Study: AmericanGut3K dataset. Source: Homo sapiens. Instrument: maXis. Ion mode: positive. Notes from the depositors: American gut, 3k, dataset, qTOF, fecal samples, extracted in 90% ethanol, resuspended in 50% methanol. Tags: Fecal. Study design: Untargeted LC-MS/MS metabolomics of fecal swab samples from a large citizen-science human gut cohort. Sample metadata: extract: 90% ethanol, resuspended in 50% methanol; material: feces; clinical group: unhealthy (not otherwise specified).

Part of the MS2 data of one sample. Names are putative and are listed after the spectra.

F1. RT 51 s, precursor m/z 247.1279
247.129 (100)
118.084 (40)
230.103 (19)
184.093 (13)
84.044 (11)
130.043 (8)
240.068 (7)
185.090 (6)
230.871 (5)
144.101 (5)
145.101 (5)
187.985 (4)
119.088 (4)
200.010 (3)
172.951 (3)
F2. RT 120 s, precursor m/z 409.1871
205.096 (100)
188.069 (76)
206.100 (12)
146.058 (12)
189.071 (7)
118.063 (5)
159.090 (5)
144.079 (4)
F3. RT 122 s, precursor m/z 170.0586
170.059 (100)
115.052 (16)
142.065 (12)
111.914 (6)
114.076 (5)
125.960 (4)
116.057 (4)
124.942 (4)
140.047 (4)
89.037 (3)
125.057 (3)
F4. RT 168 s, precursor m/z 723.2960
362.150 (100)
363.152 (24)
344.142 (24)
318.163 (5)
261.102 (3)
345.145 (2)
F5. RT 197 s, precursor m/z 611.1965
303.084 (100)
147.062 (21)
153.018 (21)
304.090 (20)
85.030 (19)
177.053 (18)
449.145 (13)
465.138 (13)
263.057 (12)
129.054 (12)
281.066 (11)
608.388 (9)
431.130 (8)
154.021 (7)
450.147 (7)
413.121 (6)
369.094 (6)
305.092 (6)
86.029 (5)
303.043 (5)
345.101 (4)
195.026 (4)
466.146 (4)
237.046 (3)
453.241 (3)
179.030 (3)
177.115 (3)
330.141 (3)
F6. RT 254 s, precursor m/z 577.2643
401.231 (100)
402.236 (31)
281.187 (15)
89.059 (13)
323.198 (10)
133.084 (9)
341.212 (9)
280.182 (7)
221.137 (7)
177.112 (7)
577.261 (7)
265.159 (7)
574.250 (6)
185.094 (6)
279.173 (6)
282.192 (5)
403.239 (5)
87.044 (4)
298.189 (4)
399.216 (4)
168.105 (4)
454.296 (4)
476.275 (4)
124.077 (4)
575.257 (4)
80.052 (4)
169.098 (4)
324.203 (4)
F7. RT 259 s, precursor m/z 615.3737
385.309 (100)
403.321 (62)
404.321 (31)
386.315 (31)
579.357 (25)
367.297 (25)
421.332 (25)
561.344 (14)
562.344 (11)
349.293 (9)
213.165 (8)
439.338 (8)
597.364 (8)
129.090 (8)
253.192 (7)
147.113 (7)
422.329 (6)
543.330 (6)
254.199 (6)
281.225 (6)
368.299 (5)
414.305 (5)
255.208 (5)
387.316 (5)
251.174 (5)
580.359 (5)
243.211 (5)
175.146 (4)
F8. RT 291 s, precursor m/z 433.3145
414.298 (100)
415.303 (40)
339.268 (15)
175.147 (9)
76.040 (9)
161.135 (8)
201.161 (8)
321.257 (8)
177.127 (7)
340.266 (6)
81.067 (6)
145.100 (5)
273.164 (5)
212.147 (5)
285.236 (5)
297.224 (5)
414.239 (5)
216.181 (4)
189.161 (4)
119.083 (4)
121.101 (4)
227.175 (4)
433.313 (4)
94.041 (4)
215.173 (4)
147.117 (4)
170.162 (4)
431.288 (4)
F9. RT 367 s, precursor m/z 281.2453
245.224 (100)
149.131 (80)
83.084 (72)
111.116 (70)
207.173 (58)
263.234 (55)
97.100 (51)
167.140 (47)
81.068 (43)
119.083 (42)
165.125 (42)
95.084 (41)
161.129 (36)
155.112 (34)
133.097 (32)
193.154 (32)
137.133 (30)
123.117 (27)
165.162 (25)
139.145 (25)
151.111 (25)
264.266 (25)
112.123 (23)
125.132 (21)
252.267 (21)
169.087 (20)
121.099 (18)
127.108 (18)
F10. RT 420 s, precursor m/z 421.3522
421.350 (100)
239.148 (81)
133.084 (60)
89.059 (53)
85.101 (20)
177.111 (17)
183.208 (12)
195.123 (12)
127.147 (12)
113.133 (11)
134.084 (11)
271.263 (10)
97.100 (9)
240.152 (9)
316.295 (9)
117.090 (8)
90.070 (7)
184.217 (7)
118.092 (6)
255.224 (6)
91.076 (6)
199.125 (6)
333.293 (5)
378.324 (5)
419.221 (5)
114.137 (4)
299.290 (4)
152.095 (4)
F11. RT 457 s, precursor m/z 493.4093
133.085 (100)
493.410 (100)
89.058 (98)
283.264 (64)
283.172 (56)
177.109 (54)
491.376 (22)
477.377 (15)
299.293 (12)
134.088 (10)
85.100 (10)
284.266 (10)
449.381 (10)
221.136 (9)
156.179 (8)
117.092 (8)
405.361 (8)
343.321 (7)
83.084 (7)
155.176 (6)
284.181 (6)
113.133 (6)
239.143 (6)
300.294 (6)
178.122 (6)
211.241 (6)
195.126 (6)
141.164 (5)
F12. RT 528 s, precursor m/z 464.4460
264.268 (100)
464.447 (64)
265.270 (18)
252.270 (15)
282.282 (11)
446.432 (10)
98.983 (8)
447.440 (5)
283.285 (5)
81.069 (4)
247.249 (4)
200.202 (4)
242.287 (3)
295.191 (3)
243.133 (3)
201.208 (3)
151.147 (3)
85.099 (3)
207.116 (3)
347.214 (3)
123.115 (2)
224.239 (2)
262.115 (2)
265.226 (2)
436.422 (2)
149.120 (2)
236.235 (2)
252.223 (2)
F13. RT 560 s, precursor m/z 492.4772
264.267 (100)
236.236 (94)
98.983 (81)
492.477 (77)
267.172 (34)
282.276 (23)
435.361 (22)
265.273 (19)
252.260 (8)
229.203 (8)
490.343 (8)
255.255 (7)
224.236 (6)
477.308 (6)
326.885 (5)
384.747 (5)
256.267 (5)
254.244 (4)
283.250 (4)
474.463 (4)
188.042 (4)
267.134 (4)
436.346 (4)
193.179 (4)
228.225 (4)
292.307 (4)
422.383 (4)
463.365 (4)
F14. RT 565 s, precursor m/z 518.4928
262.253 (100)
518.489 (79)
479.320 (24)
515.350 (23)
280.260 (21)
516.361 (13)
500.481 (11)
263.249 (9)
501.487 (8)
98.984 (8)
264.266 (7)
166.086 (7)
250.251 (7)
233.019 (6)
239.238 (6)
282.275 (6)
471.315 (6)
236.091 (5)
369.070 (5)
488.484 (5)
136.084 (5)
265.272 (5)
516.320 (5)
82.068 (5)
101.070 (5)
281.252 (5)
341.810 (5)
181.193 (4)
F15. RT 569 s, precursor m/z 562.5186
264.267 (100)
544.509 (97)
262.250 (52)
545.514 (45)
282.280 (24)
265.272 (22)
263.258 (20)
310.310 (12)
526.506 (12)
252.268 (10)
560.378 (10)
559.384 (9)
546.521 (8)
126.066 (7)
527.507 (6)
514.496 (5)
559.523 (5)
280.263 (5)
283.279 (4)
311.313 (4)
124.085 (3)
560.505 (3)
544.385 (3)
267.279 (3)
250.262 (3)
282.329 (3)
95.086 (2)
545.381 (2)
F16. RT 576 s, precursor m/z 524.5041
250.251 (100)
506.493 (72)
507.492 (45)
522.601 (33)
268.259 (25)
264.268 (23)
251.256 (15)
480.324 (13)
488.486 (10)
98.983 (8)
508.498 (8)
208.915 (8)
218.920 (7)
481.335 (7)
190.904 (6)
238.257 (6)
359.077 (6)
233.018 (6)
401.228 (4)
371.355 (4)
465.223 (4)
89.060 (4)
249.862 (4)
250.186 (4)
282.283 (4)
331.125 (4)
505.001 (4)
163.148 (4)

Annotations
F1 (247.1279): C10H19N2O5+; most likely C10H18N2O5 as [M+H]+. No structure assigned. Class: Carboxylic acids and derivatives.
Possible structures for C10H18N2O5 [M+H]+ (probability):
  gamma-glutamylvaline, CC(C)C(NC(=O)CCC(N)C(=O)O)C(=O)O, p=0.36
  2-amino-5-[[(1S)-1-carboxybutyl]amino]-5-oxopentanoic acid, CCCC(NC(=O)CCC(N)C(=O)O)C(=O)O, p=0.15
  not listed, p=0.49
Fragment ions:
  247.129 C10H19N2O5+ precursor
  230.103 C10H16NO5+
  185.090 C8H13N2O3+
  144.101 C7H14NO2+
  118.084 C5H12NO2+
  84.044 C4H6NO+
F2 (409.1871): Ion formula C22H25N4O4+; adduct and structure open.
Fragment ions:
  205.096 C11H13N2O2+
  188.069 C11H10NO2+
  159.090 C10H11N2+
  146.058 C9H8NO+
  118.063 C8H8N+
F3 (170.0586): C11H8NO+; most likely C11H7NO as [M+H]+. No structure assigned. (p = 0.97).
Fragment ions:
  170.059 C11H8NO+ precursor
  142.065 C10H8N+
  140.047 C10H6N+
  115.052 C9H7+
  89.037 C7H5+
F4 (723.2960): Ion formula C36H41F2N6O8+; adduct and structure open.
F5 (611.1965): [M+H]+ of C28H34O15: Neohesperidin, COc1ccc(C2CC(=O)c3c(O)cc(OC4OC(CO)C(O)C(O)C4OC4OC(C)C(O)C(O)C4O)cc3O2)cc1O, or an isomer much like it. (p = 0.94).
Possible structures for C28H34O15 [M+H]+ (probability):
  Hesperidin, COc1ccc(C2CC(=O)c3c(O)cc(OC4OC(COC5OC(C)C(O)C(O)C5O)C(O)C(O)C4O)cc3O2)cc1O, p=0.30
  Neohesperidin, COc1ccc(C2CC(=O)c3c(O)cc(OC4OC(CO)C(O)C(O)C4OC4OC(C)C(O)C(O)C4O)cc3O2)cc1O, p=0.15
  not listed, p=0.55
Fragment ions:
  465.138 C22H25O11+
  431.130 C22H23O9+
  413.121 C22H21O8+
  369.094 C20H17O7+
  345.101 C11H21O12+
  303.084 C16H15O6+
  281.066 C13H13O7+
  263.057 C6H15O11+
  195.026 C9H7O5+
  177.053 C10H9O3+
  153.018 C7H5O4+
  147.062 C6H11O4+
  129.054 C6H9O3+
F6 (577.2643): Ion formula C30H41O11+; adduct and structure open.
Fragment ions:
  401.231 C24H33O5+
  323.198 C22H27O2+
  281.187 C20H25O+
  279.173 C20H23O+
  265.159 C19H21O+
  221.137 C10H21O5+
  185.094 C13H13O+
  133.084 C6H13O3+
  89.059 C4H9O2+
  87.044 C4H7O2+
F7 (615.3737): C32H55O11+; most likely C32H54O11 as [M+H]+. No structure assigned.
Fragment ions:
  597.364 C32H53O10+
  561.344 C32H49O8+
  543.330 C32H47O7+
  439.338 C26H47O5+
  421.332 C26H45O4+
  403.321 C26H43O3+
  385.309 C26H41O2+
  349.293 C19H41O5+
  281.225 C21H29+
  255.208 C19H27+
  253.192 C19H25+
  243.211 C18H27+
  213.165 C16H21+
  175.146 C13H19+
  129.090 C7H13O2+
F8 (433.3145): Ion formula C23H45O7+; adduct and structure open. Possibly formed in the source. (p = 0.93).
Fragment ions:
  433.313 C23H45O7+ precursor
  201.161 C15H21+
  189.161 C14H21+
  177.127 C12H17O+
  175.147 C13H19+
  145.100 C11H13+
  121.101 C9H13+
F9 (281.2453): [M+H]+ of C18H32O2. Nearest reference: FA 18:2; the fit is partial.
Fragment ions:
  263.234 C18H31O+
  245.224 C18H29+
  207.173 C14H23O+
  167.140 C11H19O+
  165.162 C12H21+
  165.125 C11H17O+
  151.111 C10H15O+
  149.131 C11H17+
  137.133 C10H17+
  125.132 C9H17+
  123.117 C9H15+
  121.099 C9H13+
  119.083 C9H11+
  111.116 C8H15+
  97.100 C7H13+
  95.084 C7H11+
  83.084 C6H11+
  81.068 C6H9+
F10 (421.3522): Level 3: related to the [M+H]+ ion of Laureth-5, CCCCCCCCCCCCOCCOCCOCCOCCOCCO, with +CH2 (+14.0157 Da). Likely C23H48O6, observed as [M+H]+. The scaffold is a hypothesis.
Fragment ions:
  421.350 C23H49O6+ precursor
  239.148 C10H23O6+
  195.123 C8H19O5+
  183.208 C13H27+
  127.147 C9H19+
  117.090 C6H13O2+
  113.133 C8H17+
  97.100 C7H13+
  85.101 C6H13+
F11 (493.4093): C27H57O7+; most likely C27H56O7 as [M+H]+. No structure assigned. Class: Organooxygen compounds.
Possible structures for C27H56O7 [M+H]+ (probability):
  CCCCCCCCCCCCCCCOCCOCCOCCOCCOCCOCCO, p=0.45
  not listed, p=0.55
Fragment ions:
  493.410 C27H57O7+ precursor
  477.377 C26H53O7+
  449.381 C25H53O6+
  343.321 C21H43O3+
  299.293 C19H39O2+
  283.172 C12H27O7+
  211.241 C15H31+
  141.164 C10H21+
  117.092 C6H13O2+
  113.133 C8H17+
  85.100 C6H13+
  83.084 C6H11+
F12 (464.4460): Ion formula C30H58NO2+; adduct and structure open. (p = 0.98).
Fragment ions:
  464.447 C30H58NO2+ precursor
  446.432 C30H56NO+
  264.268 C18H34N+
  252.270 C17H34N+
  81.069 C6H9+
F13 (492.4772): Ion formula C32H62NO2+; adduct and structure open. (p = 0.98).
Fragment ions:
  492.477 C32H62NO2+ precursor
  474.463 C32H60NO+
  282.276 C18H36NO+
  264.267 C18H34N+
  254.244 C16H32NO+
  236.236 C16H30N+
  224.236 C15H30N+
F14 (518.4928): Ion formula C34H64NO2+; adduct and structure open. (p = 0.94).
Fragment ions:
  518.489 C34H64NO2+ precursor
  500.481 C34H62NO+
  488.484 C33H62NO+
  282.275 C18H36NO+
  280.260 C18H34NO+
  264.266 C18H34N+
  262.253 C18H32N+
  250.251 C17H32N+
  239.238 C16H31O+
  181.193 C13H25+
  166.086 C9H12NO2+
F15 (562.5186): ceramide; Cer 36:3;O2; C36H67NO3; [M+H]+. Sum composition; the individual chains are not resolved.
Fragment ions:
  544.509 C36H66NO2+
  514.496 C35H64NO+
  310.310 C20H40NO+
  282.280 C18H36NO+
  280.263 C18H34NO+
  264.267 C18H34N+
  262.250 C18H32N+
  252.268 C17H34N+
F16 (524.5041): C33H66NO3+; most likely C33H65NO3 as [M+H]+. No structure assigned.
Fragment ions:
  506.493 C33H64NO2+
  268.259 C17H34NO+
  264.268 C18H34N+
  250.251 C17H32N+
